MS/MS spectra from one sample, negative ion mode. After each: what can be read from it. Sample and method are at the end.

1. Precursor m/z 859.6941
61.987; 0.03,
78.958; 1.00,
106.942; 0.02,
168.042; 0.27 [C4H11NO4P-],
270.232; 0.02,
301.801; 0.08,
695.127; 0.02,
799.669; 0.55 [C46H92N2O6P- (C2H4O2 lost)]
ID: Fragments are those of a sphingomyelin. Mass fits SM 42:1;O2, C47H95N2O6P, as [M+HCOO]-. tR 7.3 min. Energy setting: 40.

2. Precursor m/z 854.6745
71.013; 0.70,
89.023; 0.40,
101.023; 0.34,
113.023; 0.28 [C5H5O3-],
119.034; 0.24 [C4H7O4-],
301.803; 0.27,
309.282; 0.19,
390.375; 0.24,
646.615; 0.62 [C42H80NO3-],
808.668; 1.00 [C48H90NO8- (CH2O2 lost)]
ID: Ion formula C49H92NO10-; adduct and structure open. tR 7.3 min. Energy setting: 40.

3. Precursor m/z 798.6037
78.958; 0.19 [O3P-],
140.011; 0.05 [C2H7NO4P-],
196.038; 0.05 [C5H11NO5P-],
253.217; 0.32 [C16H29O2-],
281.249; 1.00 [C18H33O2-],
309.281; 0.06,
337.311; 0.34 [C22H41O2-],
363.328; 0.03,
365.342; 0.10 [C24H45O2-],
798.603; 0.24 [C45H85NO8P- precursor]
ID: PE 18:1_22:1, C45H86NO8P, [M-H]-; phosphatidylethanolamine by its class-specific fragments. tR 7.3 min. Energy setting: 40.

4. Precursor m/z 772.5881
61.987; 0.04,
78.958; 0.09,
140.010; 0.06,
255.232; 0.09 [C16H31O2-],
281.248; 0.06 [C18H33O2-],
283.265; 0.46,
301.779; 0.05,
309.280; 1.00 [C20H37O2-],
337.310; 0.04 [C22H41O2-],
772.589; 0.17 [C43H83NO8P- precursor]
ID: C43H83NO8P-; most likely C43H84NO8P as [M-H]-. No structure assigned. Likely class: Glycerophospholipids. tR 7.3 min. Energy setting: 40.

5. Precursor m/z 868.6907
71.013; 0.67,
89.023; 0.49,
101.023; 0.32,
113.023; 0.19 [C5H5O3-],
119.034; 0.26,
179.056; 0.13 [C6H11O6-],
365.343; 0.13,
390.374; 0.20 [C26H48NO-],
646.615; 0.62 [C42H80NO3-],
808.668; 1.00 [C48H90NO8- (C2H4O2 lost)]
ID: C50H94NO10-; most likely C48H91NO8 as [M+CH3COO]-. No structure assigned. Likely class: Sphingolipids. tR 7.3 min. Energy setting: 40.

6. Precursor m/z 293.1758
71.013; 0.08,
96.959; 0.24,
136.088; 0.17,
192.115; 0.17 [C12H16O2-•],
193.159; 0.37 [C13H21O- (C4H4O3 lost)],
220.146; 0.56 [C14H20O2-•],
221.154; 1.00 [C14H21O2- (C3H4O2 lost)],
236.105; 0.71 [C13H16O4-•],
249.185; 0.14 [C16H25O2- (CO2 lost)],
293.177; 0.50 [C17H25O4- precursor]
ID: Precursor ion composition C17H25O4-; no structure assigned. tR 7.3 min. Energy setting: 40.

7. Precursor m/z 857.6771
61.987; 0.41,
66.940; 0.01,
78.958; 1.00,
146.167; 0.02,
168.042; 0.30 [C4H11NO4P-],
301.792; 0.02,
797.655; 0.50 [C46H90N2O6P- (C2H4O2 lost)],
800.672; 0.02
ID: sphingomyelin; SM 42:2;O2; C47H93N2O6P; [M+HCOO]-. Only the total of carbons and double bonds is known. tR 7.4 min. Energy setting: 40.

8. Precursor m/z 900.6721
78.958; 0.33,
253.217; 0.66 [C16H29O2-],
255.234; 0.12,
281.248; 0.63 [C18H33O2-],
283.263; 0.11 [C18H35O2-],
301.794; 0.10,
335.295; 0.28 [C22H39O2-],
337.312; 0.54 [C22H41O2-],
365.343; 0.31 [C24H45O2-],
826.634; 1.00 [C47H89NO8P- (C3H6O2 lost)]
ID: Lipid: PC 40:2 (C48H92NO8P, [M+CH3COO]-). tR 7.3 min. Energy setting: 40.

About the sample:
Source: Homo sapiens; Rickettsia parkeri
Instrument: Thermo Q Exactive HF hybrid Orbitrap
Sample: time: 4 days; strain: A549; treatment: Rickettsia parkeri infection; material: A549 cells
Data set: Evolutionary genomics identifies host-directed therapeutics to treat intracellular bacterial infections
